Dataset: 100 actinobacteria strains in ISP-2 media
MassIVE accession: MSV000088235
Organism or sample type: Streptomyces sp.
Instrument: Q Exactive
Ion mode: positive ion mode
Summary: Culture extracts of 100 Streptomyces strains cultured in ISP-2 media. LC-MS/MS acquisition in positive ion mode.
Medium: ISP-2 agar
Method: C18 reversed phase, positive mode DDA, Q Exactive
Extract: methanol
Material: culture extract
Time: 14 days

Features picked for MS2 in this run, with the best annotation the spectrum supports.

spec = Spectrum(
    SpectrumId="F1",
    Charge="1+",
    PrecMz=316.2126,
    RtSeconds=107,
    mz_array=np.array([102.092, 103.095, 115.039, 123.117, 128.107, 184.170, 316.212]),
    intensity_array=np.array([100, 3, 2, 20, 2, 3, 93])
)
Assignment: Likely formula C16H29NO5 ([M+H]+, ion C16H30NO5+). Likely class: Fatty Acyls.
Candidates for C16H29NO5 [M+H]+, with the chance of each: COC(=O)CCC(=O)OCCN1C(C)(C)CC(O)CC1(C)C 0.11; CC1(C)CC(OC(=O)CCCC(=O)O)CC(C)(C)N1CCO (in silico) 0.03; COC(=O)CCC(=O)OC1CC(C)(C)N(CCO)C(C)(C)C1 (in silico) 0.03; something else 0.83
Peaks: m/z 102.092 C5H12NO+; m/z 123.117 C9H15+; m/z 316.212 precursor

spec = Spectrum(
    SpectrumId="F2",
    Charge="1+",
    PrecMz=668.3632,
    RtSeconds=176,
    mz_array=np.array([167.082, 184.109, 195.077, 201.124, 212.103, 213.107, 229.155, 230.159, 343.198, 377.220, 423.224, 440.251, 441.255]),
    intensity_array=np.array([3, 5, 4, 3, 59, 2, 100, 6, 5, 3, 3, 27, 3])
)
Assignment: Likely formula C30H49N7O10 ([M+H]+, ion C30H50N7O10+). Likely class: Peptidomimetics.
Peaks: m/z 184.109 C8H14N3O2+; m/z 195.077 C9H11N2O3+; m/z 212.103 C9H14N3O3+; m/z 229.155 C11H21N2O3+; m/z 343.198 C15H27N4O5+

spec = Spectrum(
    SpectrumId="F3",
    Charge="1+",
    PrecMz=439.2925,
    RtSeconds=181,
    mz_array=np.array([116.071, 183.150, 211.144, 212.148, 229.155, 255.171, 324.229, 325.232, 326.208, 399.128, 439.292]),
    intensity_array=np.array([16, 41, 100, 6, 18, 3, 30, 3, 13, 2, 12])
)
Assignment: Likely formula C22H38N4O5 ([M+H]+, ion C22H39N4O5+). Likely class: Polypeptides.
Candidates for C22H38N4O5 [M+H]+, with the chance of each: CC(C)CC(N)C(=O)N1CCCC1C(=O)NC(CC(C)C)C(=O)N1CCCC1C(=O)O (in silico) 0.07; CCC(C)C(N)C(=O)N1CCCC1C(=O)NC(CC(C)C)C(=O)N1CCCC1C(=O)O (in silico) 0.04; CCC(C)C(NC(=O)C1CCCN1C(=O)C(N)CC(C)C)C(=O)N1CCCC1C(=O)O (in silico) 0.03; something else 0.86
Peaks: m/z 116.071 C5H10NO2+; m/z 183.150 C10H19N2O+; m/z 211.144 C11H19N2O2+; m/z 229.155 C11H21N2O3+; m/z 324.229 C17H30N3O3+; m/z 326.208 C16H28N3O4+; m/z 439.292 precursor

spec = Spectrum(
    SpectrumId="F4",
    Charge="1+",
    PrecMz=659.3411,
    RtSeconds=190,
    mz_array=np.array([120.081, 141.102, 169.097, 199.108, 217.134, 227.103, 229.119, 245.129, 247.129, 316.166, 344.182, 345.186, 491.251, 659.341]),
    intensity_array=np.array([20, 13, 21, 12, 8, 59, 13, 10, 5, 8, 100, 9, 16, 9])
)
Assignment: Likely formula C32H46N6O9 ([M+H]+, ion C32H47N6O9+). Likely class: Carboxylic acids and derivatives.
Candidates for C32H46N6O9 [M+H]+, with the chance of each: CC(N)C(=O)N1CCCC1C(=O)NC(Cc1ccccc1)C(=O)N1CCCC1C(=O)NC(CCC(=O)O)C(=O)NC(C(=O)O)C(C)C (in silico) 0.23; something else 0.77
Peaks: m/z 120.081 C8H10N+; m/z 141.102 C7H13N2O+; m/z 169.097 C8H13N2O2+; m/z 199.108 C9H15N2O3+; m/z 217.134 C13H17N2O+; m/z 245.129 C14H17N2O2+; m/z 316.166 C17H22N3O3+; m/z 344.182 C15H26N3O6+; m/z 491.251 C24H35N4O7+; m/z 659.341 precursor

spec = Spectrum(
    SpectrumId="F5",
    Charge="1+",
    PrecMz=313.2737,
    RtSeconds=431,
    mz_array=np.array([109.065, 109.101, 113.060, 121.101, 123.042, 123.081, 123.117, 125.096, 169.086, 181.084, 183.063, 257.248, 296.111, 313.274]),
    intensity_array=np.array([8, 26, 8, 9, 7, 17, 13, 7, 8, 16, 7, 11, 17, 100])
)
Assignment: The ion is C19H37O3+.
Peaks: m/z 109.065 C7H9O+; m/z 109.101 C8H13+; m/z 113.060 C6H9O2+; m/z 121.101 C9H13+; m/z 123.081 C8H11O+; m/z 123.117 C9H15+; m/z 125.096 C8H13O+; m/z 257.248 C16H33O2+ (loss of C3H4O); m/z 313.274 precursor

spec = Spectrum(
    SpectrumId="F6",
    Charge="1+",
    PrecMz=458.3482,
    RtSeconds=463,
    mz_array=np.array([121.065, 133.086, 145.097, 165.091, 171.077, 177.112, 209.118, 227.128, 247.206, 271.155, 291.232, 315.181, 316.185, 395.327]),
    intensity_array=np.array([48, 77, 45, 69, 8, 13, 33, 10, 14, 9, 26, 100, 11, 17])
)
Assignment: Likely formula C25H44O6 ([M+NH4]+, ion C25H48NO6+). Likely class: Benzene and substituted derivatives.
Candidates for C25H44O6 [M+NH4]+, with the chance of each: CCCCCCC(C)(C)c1ccc(OCCOCCOCCOCCOCCO)cc1 0.43; CCCCCCCCCc1ccc(OCCOCCOCCOCCOCCO)cc1 0.11; CCCCCC(C)(CC)c1ccc(OCCOCCOCCOCCOCCO)cc1 0.04; CCC(C)CCC(CC)c1ccc(OCCOCCOCCOCCOCCO)cc1 0.04; something else 0.38
Peaks: m/z 121.065 C8H9O+; m/z 165.091 C10H13O2+; m/z 209.118 C12H17O3+; m/z 227.128 C12H19O4+; m/z 247.206 C17H27O+; m/z 271.155 C14H23O5+; m/z 315.181 C16H27O6+

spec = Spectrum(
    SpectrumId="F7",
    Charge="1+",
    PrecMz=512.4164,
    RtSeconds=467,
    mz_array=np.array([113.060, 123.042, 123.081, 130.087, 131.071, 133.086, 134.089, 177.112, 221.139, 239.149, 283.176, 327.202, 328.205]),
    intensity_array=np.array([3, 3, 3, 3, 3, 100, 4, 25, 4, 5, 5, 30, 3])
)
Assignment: Likely formula C26H54O8 ([M+NH4]+, ion C26H58NO8+). Likely class: Organooxygen compounds.
Candidates for C26H54O8 [M+NH4]+, with the chance of each: Dodecylheptaglycol, CCCCCCCCCCCCOCCOCCOCCOCCOCCOCCOCCO 0.38; CCCCCCCCCCC(C)OCCOCCOCCOCCOCCOCCOCCO (in silico) 0.04; CCCCCCCC(CCCC)OCCOCCOCCOCCOCCOCCOCCO 0.04; something else 0.54
Peaks: m/z 133.086 C6H13O3+; m/z 177.112 C8H17O4+; m/z 239.149 C10H23O6+; m/z 283.176 C12H27O7+; m/z 327.202 C14H31O8+

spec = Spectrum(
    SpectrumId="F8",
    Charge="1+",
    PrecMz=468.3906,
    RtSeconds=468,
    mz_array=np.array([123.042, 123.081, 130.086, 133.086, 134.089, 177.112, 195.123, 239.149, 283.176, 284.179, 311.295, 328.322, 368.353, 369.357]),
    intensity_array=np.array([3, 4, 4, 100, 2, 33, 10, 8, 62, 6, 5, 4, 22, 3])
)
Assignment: The ion is C24H54NO7+. Likely class: Organooxygen compounds.
Peaks: m/z 195.123 C8H19O5+; m/z 239.149 C10H23O6+; m/z 283.176 C12H27O7+; m/z 368.353 C23H46NO2+

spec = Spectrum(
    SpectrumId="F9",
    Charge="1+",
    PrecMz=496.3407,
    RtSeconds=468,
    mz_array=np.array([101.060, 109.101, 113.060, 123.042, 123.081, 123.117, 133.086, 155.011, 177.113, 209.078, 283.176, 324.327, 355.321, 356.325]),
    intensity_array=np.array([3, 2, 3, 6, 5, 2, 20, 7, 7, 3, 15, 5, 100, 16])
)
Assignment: Level 3: LPE 19:0 | C24H50NO7P | [M+H]+. Branching and the place of the chain on the backbone are not determined.
Peaks: m/z 123.081 C8H11O+; m/z 155.011 C3H8O5P+; m/z 324.327 C21H42NO+; m/z 355.321 C22H43O3+

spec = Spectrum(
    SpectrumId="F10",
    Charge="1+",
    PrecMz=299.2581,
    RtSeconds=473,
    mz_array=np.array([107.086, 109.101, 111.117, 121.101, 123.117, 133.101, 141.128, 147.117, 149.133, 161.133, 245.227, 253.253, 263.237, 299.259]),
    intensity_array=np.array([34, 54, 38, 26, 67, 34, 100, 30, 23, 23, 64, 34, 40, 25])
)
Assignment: Ion formula probably C18H35O3+.
Peaks: m/z 107.086 C8H11+; m/z 109.101 C8H13+; m/z 111.117 C8H15+; m/z 121.101 C9H13+; m/z 123.117 C9H15+; m/z 133.101 C10H13+; m/z 141.128 C9H17O+; m/z 147.117 C11H15+; m/z 149.133 C11H17+; m/z 161.133 C12H17+; m/z 245.227 C18H29+ (loss of 3 H2O); m/z 253.253 C17H33O+ (loss of CH2O2); m/z 263.237 C18H31O+ (loss of 2 H2O); m/z 299.259 precursor

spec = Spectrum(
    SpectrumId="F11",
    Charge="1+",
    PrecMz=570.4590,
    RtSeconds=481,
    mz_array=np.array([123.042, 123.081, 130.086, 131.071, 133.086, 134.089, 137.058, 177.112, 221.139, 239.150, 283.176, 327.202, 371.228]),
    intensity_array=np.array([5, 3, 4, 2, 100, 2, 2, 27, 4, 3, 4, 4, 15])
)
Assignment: Likely formula C29H60O9 ([M+NH4]+, ion C29H64NO9+). Likely class: Organooxygen compounds.
Candidates for C29H60O9 [M+NH4]+, with the chance of each: CCCCCCCCCCCC(C)OCCOCCOCCOCCOCCOCCOCCOCCO 0.27; CCCCCCCCCCCCCOCCOCCOCCOCCOCCOCCOCCOCCO 0.18; something else 0.55
Peaks: m/z 133.086 C6H13O3+; m/z 177.112 C8H17O4+; m/z 283.176 C12H27O7+; m/z 327.202 C14H31O8+; m/z 371.228 C16H35O9+

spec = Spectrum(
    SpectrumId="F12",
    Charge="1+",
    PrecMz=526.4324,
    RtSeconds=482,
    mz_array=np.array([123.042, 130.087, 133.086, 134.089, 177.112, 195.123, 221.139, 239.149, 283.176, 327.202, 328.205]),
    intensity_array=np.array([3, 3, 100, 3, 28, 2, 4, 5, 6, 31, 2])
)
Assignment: Likely formula C27H56O8 ([M+NH4]+, ion C27H60NO8+). Likely class: Organooxygen compounds.
Candidates for C27H56O8 [M+NH4]+, with the chance of each: CCCCCCCCCCCCCOCCOCCOCCOCCOCCOCCOCCO 0.17; CCCCCCCCCCCC(C)OCCOCCOCCOCCOCCOCCOCCO (in silico) 0.09; something else 0.74
Peaks: m/z 239.149 C10H23O6+; m/z 283.176 C12H27O7+; m/z 327.202 C14H31O8+

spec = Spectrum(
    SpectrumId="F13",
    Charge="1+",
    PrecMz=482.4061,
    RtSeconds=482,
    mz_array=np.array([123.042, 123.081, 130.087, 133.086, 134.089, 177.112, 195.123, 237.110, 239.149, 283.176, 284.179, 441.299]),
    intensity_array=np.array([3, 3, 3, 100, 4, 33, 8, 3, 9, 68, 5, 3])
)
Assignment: Likely formula C25H52O7 ([M+NH4]+, ion C25H56NO7+). Likely class: Organooxygen compounds.
Candidates for C25H52O7 [M+NH4]+, with the chance of each: CCCCCCCCCCCCCOCCOCCOCCOCCOCCOCCO 0.24; CCCCCCCCCCCC(C)OCCOCCOCCOCCOCCOCCO (in silico) 0.08; something else 0.68
Peaks: m/z 195.123 C8H19O5+; m/z 239.149 C10H23O6+; m/z 283.176 C12H27O7+

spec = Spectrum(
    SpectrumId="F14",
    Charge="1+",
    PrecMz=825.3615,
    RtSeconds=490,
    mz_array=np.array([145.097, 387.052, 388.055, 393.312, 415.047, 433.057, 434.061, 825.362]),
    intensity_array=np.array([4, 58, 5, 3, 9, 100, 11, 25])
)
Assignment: Not annotated.

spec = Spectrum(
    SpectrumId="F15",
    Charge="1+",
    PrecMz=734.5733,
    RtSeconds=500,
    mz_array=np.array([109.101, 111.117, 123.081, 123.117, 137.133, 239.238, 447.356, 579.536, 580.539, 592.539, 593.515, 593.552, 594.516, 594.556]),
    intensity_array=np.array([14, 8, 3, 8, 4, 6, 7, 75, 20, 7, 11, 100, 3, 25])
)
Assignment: Lipid: PE 35:0 (C40H80NO8P, [M+H]+). Only the total of carbons and double bonds is known.
Peaks: m/z 109.101 C8H13+; m/z 111.117 C8H15+; m/z 123.117 C9H15+; m/z 137.133 C10H17+; m/z 239.238 C16H31O+; m/z 579.536 C37H71O4+; m/z 593.515 C37H69O5+; m/z 593.552 C38H73O4+

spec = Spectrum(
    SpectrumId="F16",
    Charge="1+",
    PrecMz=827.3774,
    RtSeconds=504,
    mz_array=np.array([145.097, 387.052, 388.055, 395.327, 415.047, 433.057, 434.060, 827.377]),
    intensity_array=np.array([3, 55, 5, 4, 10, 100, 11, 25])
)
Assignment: No annotation.

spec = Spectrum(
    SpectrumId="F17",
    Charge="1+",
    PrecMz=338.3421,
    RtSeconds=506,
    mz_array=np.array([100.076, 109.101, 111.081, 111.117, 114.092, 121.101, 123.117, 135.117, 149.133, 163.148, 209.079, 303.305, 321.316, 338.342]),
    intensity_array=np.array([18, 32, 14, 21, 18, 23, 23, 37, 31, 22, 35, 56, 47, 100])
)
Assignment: [M+H]+ of C22H43NO. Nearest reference: FA 22:1 amide; the fit is partial. Belongs to fatty acid amide.
Peaks: m/z 100.076 C5H10NO+; m/z 109.101 C8H13+; m/z 111.117 C8H15+; m/z 114.092 C6H12NO+; m/z 121.101 C9H13+; m/z 123.117 C9H15+; m/z 135.117 C10H15+; m/z 149.133 C11H17+; m/z 163.148 C12H19+; m/z 303.305 C22H39+ (loss of H2O + NH3); m/z 321.316 C22H41O+ (loss of NH3); m/z 338.342 precursor

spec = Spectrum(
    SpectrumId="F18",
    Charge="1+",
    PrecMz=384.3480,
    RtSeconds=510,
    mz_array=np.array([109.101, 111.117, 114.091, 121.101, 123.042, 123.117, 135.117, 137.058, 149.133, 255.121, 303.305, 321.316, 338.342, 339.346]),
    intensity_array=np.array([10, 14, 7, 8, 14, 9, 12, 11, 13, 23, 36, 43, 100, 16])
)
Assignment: Likely formula C23H45NO3 ([M+H]+, ion C23H46NO3+).
Peaks: m/z 109.101 C8H13+; m/z 111.117 C8H15+; m/z 114.091 C6H12NO+; m/z 121.101 C9H13+; m/z 123.117 C9H15+; m/z 135.117 C10H15+; m/z 149.133 C11H17+; m/z 303.305 C22H39+ (loss of CH7NO3); m/z 321.316 C22H41O+ (loss of CH5NO2); m/z 338.342 C22H44NO+ (loss of CH2O2)

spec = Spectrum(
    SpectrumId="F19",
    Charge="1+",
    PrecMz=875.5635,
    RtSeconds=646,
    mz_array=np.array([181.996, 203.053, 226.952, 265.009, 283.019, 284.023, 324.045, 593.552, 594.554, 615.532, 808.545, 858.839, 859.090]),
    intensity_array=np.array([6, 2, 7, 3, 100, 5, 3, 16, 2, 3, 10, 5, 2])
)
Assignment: Likely formula C44H85O13P ([M+Na]+, ion C44H85NaO13P+). Likely class: Glycerophospholipids.
Peaks: m/z 283.019 C6H13NaO9P+; m/z 593.552 C38H73O4+

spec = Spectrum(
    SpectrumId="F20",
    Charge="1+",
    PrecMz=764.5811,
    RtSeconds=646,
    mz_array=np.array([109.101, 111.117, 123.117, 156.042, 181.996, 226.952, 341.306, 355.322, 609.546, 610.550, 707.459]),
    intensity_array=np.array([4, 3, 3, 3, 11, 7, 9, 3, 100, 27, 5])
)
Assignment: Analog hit: PC 30:0 | [M+H]+ | delta +58.0419 | +C3H6O. So [M+H]+ of C41H82NO9P. The formula is firmer than the structure.
Peaks: m/z 109.101 C8H13+; m/z 111.117 C8H15+; m/z 123.117 C9H15+; m/z 156.042 C3H11NO4P+; m/z 609.546 C38H73O5+

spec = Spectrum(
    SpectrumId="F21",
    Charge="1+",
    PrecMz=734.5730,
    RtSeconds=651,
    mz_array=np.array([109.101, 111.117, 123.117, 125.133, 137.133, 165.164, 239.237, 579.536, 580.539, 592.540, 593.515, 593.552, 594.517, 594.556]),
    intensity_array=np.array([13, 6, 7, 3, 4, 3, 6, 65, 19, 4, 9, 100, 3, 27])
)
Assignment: phosphatidylethanolamine; PE 35:0; C40H80NO8P; [M+H]+.
Peaks: m/z 109.101 C8H13+; m/z 111.117 C8H15+; m/z 123.117 C9H15+; m/z 137.133 C10H17+; m/z 239.237 C16H31O+; m/z 579.536 C37H71O4+; m/z 592.540 C34H75NO4P+; m/z 593.515 C37H69O5+; m/z 593.552 C38H73O4+
